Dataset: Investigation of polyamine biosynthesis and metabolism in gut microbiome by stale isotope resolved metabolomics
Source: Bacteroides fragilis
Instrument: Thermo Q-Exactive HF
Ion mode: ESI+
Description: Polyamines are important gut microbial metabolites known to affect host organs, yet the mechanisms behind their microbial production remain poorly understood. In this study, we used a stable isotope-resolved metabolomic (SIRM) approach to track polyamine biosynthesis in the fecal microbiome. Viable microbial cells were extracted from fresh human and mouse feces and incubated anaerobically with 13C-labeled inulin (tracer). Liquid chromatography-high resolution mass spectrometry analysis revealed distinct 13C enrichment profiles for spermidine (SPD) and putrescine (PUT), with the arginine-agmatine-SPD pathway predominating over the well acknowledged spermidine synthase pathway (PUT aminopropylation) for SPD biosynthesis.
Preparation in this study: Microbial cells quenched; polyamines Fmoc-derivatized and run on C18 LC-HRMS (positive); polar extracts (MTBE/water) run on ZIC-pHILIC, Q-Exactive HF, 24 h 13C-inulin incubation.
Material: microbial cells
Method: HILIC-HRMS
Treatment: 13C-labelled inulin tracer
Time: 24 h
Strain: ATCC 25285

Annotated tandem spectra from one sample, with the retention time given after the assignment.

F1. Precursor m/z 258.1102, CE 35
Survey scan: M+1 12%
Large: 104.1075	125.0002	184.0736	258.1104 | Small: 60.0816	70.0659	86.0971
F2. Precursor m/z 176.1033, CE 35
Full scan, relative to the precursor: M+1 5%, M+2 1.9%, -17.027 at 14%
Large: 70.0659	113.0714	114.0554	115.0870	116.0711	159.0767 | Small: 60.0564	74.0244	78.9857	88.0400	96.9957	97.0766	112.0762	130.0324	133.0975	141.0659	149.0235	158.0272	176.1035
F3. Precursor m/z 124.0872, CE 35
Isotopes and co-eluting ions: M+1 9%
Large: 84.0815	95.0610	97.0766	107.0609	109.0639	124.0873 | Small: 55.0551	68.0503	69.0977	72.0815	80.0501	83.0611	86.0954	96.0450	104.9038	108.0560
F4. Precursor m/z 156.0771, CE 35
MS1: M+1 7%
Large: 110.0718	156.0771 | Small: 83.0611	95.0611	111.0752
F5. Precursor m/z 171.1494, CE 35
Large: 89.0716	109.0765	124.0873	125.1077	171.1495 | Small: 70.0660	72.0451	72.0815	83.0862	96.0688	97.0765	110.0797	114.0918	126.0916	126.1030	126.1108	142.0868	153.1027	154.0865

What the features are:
F1 (258.1102): Neutral formula C8H20NO6P ([M+H]+); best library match Glycero-3-phosphocholine, SMILES C[N+](C)(C)CCOP(=O)([O-])OCC(O)CO. Retention 431 s.
Peaks: m/z 60.0816 C3H10N+ | m/z 86.0971 C5H12N+ | m/z 104.1075 C5H14NO+ | m/z 125.0002 C2H6O4P+ | m/z 184.0736 C5H15NO4P+ | m/z 258.1104 precursor
F2 (176.1033): [M+H]+ of Citrulline (C6H13N3O3); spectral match. NC(=O)NCCCC(N)C(=O)O. Retention 681 s.
Peaks: m/z 70.0659 C4H8N+ | m/z 97.0766 C5H9N2+ | m/z 113.0714 C5H9N2O+ | m/z 114.0554 C5H8NO2+ | m/z 115.0870 C5H11N2O+ | m/z 116.0711 C5H10NO2+ | m/z 133.0975 C5H13N2O2+ | m/z 141.0659 C6H9N2O2+ | m/z 159.0767 C6H11N2O3+ | m/z 176.1035 precursor
F3 (124.0872): Composition C6H10N3+; not identified further. Possibly formed in the source. Estimated probability 0.99. Retention 494 s.
Peaks: m/z 68.0503 C4H6N+ | m/z 80.0501 C5H6N+ | m/z 83.0611 C4H7N2+ | m/z 84.0815 C5H10N+ | m/z 95.0610 C5H7N2+ | m/z 97.0766 C5H9N2+ | m/z 107.0609 C6H7N2+ | m/z 109.0639 C5H7N3+• | m/z 124.0873 precursor
F4 (156.0771): [M+H]+ of histidine (C6H9N3O2); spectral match. NC(Cc1c[nH]cn1)C(=O)O. Retention 627 s.
Peaks: m/z 83.0611 C4H7N2+ | m/z 95.0611 C5H7N2+ | m/z 110.0718 C5H8N3+ histidine immonium | m/z 156.0771 precursor
F5 (171.1494): Ion C9H19N2O+, likely [M+H]+ of C9H18N2O; structure open. Estimated probability 0.92. Retention 426 s.
Peaks: m/z 72.0451 C3H6NO+ | m/z 89.0716 C3H9N2O+ | m/z 109.0765 C6H9N2+ | m/z 125.1077 C7H13N2+ | m/z 126.0916 C7H12NO+ | m/z 171.1495 precursor
